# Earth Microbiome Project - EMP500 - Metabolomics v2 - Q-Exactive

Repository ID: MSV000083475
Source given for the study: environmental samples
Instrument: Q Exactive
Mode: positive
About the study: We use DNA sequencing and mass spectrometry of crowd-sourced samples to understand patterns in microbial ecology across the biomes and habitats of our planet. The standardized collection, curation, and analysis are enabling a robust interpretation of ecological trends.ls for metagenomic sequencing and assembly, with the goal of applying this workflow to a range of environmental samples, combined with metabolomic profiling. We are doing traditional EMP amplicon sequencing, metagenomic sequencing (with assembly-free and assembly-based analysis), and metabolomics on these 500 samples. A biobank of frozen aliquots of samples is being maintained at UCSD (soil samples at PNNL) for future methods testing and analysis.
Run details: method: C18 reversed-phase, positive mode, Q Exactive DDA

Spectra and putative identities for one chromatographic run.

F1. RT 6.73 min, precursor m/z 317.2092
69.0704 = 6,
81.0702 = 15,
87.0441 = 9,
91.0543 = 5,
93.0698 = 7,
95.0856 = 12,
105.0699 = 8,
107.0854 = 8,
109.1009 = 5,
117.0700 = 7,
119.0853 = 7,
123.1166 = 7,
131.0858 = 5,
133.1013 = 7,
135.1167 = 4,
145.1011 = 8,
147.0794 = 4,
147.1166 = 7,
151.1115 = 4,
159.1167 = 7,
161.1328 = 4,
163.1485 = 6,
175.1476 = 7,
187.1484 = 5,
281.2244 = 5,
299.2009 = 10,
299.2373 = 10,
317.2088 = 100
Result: Composition C18H30NaO3+; not identified further. Another ion of the same compound would help confirm this. Estimated probability 0.93.

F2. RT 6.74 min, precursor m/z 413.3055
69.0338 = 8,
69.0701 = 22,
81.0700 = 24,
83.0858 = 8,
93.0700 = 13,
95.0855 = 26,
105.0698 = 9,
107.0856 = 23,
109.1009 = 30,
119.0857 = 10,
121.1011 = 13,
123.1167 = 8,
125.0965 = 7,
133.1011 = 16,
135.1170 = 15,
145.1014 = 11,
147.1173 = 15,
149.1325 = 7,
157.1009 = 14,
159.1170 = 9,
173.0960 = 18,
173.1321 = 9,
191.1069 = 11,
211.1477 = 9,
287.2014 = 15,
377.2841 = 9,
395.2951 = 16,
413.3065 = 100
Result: Composition C27H41O3+; not identified further. Estimated probability 0.99.

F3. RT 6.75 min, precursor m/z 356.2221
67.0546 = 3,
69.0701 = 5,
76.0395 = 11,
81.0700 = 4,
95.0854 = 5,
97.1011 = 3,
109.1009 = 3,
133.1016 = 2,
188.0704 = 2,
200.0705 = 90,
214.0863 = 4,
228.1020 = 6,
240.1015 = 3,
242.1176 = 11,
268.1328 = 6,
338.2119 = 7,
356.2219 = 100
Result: Composition C22H30NO3+; not identified further. Likely class: Pyridines and derivatives. Estimated probability 1.00.

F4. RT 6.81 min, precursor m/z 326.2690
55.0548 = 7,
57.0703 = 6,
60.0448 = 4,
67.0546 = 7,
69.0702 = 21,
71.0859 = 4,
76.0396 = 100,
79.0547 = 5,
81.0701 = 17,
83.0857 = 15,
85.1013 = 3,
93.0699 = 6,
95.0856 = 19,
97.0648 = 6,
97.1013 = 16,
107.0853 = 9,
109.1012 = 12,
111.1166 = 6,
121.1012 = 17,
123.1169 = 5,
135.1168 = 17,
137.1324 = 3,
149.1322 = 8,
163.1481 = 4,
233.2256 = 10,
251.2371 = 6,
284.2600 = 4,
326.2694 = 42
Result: Composition C19H36NO3+; not identified further. Likely class: Carboxylic acids and derivatives. Estimated probability 1.00.

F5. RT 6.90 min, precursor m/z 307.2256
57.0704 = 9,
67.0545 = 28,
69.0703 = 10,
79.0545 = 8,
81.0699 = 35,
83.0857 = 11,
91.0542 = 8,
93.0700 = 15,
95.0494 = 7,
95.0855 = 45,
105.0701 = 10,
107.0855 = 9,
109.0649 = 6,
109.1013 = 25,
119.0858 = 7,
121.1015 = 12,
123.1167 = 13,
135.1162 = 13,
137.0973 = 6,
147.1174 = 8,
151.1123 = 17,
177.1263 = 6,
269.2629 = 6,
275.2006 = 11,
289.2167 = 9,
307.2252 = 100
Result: Level 3: related to FA 18:3 methyl ester, with +O -H2 (+13.9793 Da). 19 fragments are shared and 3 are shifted. Likely C19H30O3, observed as [M+H]+. Reads as CH2 oxidized to a carbonyl. The scaffold is a hypothesis.

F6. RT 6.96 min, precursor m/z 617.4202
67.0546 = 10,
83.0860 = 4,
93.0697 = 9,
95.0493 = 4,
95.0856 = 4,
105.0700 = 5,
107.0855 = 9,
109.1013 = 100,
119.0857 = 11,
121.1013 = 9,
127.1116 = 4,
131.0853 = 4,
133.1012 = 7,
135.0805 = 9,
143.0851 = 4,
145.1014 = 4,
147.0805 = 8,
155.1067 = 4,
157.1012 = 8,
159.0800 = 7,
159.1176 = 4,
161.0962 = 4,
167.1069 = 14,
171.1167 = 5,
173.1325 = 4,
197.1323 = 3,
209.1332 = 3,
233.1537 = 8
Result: Ion C40H57O5+, likely [M+H]+ of C40H56O5; structure open. Likely class: Prenol lipids. Estimated probability 0.93.
Ranked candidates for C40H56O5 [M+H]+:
Fucoxanthinol, CC(C=C=C1C(C)(C)CC(O)CC1(C)O)=CC=CC(C)=CC=CC=C(C)C=CC=C(C)C(=O)CC12OC1(C)CC(O)CC2(C)C 0.44
Allenicmytiloxanthin, CC(C=C=C1C(C)(C)CC(O)CC1(C)O)=CC=CC(C)=CC=CC=C(C)C=CC=C(C)C(O)=CC(=O)C1(C)CC(O)CC1(C)C 0.05
CC(C=CC=C(C)C=CC12OC1(C)CC(O)CC2(C)C)=CC=CC=C(C)C=CC=C(C=C=C1C(C)(C)CC(O)CC1(C)O)CO 0.05
none of these 0.46

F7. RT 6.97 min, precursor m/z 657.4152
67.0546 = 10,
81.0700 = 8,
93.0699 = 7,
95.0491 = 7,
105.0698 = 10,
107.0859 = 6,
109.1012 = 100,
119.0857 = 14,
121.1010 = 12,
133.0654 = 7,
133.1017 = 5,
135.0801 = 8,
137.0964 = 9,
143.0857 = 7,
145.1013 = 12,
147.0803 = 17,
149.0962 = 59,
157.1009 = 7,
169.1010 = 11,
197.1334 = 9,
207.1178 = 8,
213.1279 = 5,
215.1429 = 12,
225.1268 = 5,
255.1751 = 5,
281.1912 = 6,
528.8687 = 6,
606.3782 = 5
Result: Composition C42H57O6+; not identified further. Likely class: Prenol lipids. Estimated probability 0.99.
Ranked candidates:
CC(=O)OC1CC(C)(C)C(=C=CC(=CC=CC(C)=CC=CC=C(C)C=CC=C(C)C(=O)CC23OC2(C)CC(O)CC3(C)C)CO)C(C)(O)C1 as [M+H-H2O]+ 0.23
CC(=O)OC1CC(C)(C)C(=C=CC(C)=CC=CC(C)=CC=CC=C(C)C=CC=C(C#CC23OC2(C)CC(O)CC3(C)C)CO)C(C)(O)C1 as [M+H]+ 0.04
none of these 0.73

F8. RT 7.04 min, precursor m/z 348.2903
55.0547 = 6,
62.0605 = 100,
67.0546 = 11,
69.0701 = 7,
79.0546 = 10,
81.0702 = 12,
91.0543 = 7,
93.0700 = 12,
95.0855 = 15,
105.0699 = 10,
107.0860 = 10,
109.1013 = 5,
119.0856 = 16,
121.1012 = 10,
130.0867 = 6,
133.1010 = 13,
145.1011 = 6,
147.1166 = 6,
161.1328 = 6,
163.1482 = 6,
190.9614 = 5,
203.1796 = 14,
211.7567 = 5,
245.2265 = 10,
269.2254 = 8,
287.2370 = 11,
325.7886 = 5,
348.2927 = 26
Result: [M+H]+ of NAE 20:4, C22H37NO2 (rule-based lipid annotation). The chain is known only by its carbons and double bonds.

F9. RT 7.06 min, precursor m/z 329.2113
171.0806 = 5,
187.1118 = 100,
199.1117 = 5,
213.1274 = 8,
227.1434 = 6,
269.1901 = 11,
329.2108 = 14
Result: Composition C21H29O3+; not identified further. Likely class: Prenol lipids. Estimated probability 1.00.

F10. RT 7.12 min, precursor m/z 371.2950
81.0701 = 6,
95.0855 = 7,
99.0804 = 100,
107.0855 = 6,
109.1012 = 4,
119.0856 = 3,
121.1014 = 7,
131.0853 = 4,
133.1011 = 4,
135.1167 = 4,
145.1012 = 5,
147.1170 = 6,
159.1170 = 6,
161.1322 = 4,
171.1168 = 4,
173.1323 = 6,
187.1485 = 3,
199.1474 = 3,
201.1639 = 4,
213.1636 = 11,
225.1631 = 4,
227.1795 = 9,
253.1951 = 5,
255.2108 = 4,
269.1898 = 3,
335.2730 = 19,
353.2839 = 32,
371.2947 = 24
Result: Composition C25H39O2+; not identified further. Likely class: Steroids and steroid derivatives. Estimated probability 1.00.
Ranked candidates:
CC(=O)CCC(C)C1CCC2=C3CCC4CC(O)CCC4(C)C3CC(O)C21C as [M+H-H2O]+ 0.10
CC(=O)CCC(C)C1CCC2C3C(O)CC4CC(=O)CCC4(C)C3CCC12C as [M+H-H2O]+ 0.08
26,27-dinor-3,6,12-trihydroxy-5-cholestan-24-one, CC(=O)CCC(C)C1CCC2C3C(O)CC4CC(O)CCC4(C)C3CC(O)C12C as [M+H-2H2O]+ 0.08
CC(C=O)CC(C)C1CCC2C3C(O)CC4CC(O)CCC4(C)C3CC(O)C12C as [M+H-2H2O]+ 0.04
CC(=O)CCC(C)C1=CCC2C3CC=C4CC(O)CCC4(C)C3CCC12C as [M+H]+ 0.03
none of these 0.67

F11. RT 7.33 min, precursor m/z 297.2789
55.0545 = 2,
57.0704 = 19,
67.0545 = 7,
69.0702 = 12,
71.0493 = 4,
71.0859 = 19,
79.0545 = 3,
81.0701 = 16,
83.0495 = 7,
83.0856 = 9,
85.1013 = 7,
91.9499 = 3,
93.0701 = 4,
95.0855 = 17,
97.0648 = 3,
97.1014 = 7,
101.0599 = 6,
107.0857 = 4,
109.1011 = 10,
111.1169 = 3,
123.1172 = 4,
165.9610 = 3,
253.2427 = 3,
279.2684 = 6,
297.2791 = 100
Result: Composition C19H37O2+; not identified further. Estimated probability 1.00.

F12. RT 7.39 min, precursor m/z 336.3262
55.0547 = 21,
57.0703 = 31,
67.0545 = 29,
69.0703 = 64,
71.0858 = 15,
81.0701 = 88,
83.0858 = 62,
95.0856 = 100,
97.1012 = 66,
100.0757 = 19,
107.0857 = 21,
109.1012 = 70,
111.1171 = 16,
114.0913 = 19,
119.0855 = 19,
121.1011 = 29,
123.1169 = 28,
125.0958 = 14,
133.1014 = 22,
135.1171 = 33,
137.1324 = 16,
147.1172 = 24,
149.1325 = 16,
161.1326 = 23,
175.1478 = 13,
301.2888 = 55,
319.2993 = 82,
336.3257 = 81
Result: Ion C22H42NO+, likely [M+H]+ of C22H41NO; structure open. Estimated probability 0.94.

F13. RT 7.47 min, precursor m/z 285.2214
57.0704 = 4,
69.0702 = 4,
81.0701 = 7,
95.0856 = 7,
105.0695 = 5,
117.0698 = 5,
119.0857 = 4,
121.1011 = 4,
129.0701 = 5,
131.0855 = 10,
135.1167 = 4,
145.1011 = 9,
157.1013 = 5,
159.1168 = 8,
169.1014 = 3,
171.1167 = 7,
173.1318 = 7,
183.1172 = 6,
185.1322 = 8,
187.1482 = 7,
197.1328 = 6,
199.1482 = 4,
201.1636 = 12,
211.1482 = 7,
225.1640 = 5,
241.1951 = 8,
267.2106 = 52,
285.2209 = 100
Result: Composition C20H29O+; not identified further. Likely class: Fatty Acyls. Estimated probability 1.00.

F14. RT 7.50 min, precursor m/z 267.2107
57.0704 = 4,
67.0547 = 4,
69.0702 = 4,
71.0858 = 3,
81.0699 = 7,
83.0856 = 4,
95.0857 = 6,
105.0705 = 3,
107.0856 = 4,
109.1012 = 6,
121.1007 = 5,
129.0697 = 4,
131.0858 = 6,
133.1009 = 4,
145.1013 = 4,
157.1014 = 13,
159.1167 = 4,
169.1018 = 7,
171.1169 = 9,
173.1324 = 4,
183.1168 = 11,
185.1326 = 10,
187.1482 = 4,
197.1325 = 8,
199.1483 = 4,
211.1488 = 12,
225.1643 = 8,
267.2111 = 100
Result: Composition C20H27+; not identified further. Estimated probability 1.00.

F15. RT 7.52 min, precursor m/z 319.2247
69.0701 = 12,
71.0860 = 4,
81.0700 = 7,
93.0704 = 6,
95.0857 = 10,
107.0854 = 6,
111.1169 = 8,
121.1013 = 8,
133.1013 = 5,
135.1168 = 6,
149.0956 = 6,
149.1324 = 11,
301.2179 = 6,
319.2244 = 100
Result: Composition C18H32NaO3+; not identified further. Another ion of the same compound would help confirm this. Estimated probability 0.96.

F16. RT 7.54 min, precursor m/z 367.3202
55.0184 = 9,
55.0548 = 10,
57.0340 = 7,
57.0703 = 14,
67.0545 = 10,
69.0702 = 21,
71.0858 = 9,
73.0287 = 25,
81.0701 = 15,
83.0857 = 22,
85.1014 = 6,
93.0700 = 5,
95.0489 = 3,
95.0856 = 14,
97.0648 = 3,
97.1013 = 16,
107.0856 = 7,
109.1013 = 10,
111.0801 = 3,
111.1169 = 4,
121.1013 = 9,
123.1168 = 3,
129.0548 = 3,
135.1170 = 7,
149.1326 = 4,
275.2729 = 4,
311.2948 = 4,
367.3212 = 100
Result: Composition C23H43O3+; not identified further. Likely class: Glycerolipids. Estimated probability 1.00.

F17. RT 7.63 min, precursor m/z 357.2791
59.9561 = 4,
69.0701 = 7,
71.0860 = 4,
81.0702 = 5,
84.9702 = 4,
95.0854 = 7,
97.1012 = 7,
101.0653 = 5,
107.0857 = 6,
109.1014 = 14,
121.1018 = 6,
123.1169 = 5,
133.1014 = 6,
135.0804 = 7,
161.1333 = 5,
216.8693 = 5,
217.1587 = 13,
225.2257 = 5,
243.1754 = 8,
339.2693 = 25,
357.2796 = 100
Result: Composition C24H37O2+; not identified further. Estimated probability 0.99.

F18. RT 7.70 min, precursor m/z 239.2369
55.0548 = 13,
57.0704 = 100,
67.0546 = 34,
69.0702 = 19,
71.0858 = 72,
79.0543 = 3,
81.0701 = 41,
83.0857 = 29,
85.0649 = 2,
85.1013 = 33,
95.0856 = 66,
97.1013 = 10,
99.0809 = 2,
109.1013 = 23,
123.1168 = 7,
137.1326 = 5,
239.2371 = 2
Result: Composition C16H31O+; not identified further. Likely class: Fatty Acyls. Estimated probability 1.00.

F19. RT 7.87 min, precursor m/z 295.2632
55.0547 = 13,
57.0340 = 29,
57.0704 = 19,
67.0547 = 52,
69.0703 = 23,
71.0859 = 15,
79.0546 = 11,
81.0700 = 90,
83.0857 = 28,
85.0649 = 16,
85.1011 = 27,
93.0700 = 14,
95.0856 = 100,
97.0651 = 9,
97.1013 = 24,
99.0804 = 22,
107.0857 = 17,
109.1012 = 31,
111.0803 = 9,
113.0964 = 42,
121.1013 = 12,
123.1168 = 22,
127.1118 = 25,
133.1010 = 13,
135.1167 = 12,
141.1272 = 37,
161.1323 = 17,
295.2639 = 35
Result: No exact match. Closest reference: FA 20:2;O ([M+H-H2O]+ 307.2632), shifted by -12.0000 (-C). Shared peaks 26, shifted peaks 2. Ion formula C19H35O2+. The link is tentative.

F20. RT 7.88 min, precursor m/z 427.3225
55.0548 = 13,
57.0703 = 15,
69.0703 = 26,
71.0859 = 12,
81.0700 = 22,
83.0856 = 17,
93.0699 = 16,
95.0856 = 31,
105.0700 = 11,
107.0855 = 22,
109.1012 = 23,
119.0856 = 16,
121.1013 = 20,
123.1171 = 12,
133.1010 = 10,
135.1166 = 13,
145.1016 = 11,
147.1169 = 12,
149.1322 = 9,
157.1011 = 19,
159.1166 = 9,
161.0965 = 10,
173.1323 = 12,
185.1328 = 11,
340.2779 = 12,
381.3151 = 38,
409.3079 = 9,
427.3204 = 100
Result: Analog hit: enoxolone | CC1(C(=O)O)CCC2(C)CCC3(C)C(=CC(=O)C4C5(C)CCC(O)C(C)(C)C5CCC43C)C2C1 | [M+H-H2O]+ | delta -26.0157 | -C2H2. (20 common, 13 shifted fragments) That gives C28H43O3+. Treat the relationship as a lead only.

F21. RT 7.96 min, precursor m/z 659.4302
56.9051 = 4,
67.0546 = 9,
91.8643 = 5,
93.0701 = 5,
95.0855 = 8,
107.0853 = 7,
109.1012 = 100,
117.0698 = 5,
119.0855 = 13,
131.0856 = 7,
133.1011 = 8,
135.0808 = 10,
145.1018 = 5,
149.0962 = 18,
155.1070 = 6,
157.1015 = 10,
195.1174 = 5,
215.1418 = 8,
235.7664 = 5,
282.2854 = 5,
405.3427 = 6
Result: Level 3: C42H58O6 | [M+H]+ | Fucoxanthin or isomer | CC(C=CC=C(C)C(=O)CC12OC1(C)CC(O)CC2(C)C)=CC=CC=C(C)C=CC=C(C)C=C=C1C(C)(C)CC(OC(C)=O)CC1(C)O. Class: Prenol lipids.

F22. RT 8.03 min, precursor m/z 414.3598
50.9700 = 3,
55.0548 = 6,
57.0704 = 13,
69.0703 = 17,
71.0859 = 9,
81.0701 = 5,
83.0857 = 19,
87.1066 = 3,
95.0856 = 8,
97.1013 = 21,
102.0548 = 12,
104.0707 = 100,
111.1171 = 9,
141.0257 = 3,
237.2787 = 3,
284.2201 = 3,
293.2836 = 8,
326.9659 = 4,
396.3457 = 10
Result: Composition C24H48NO4+; not identified further. Likely class: Carboxylic acids and derivatives. Estimated probability 1.00.
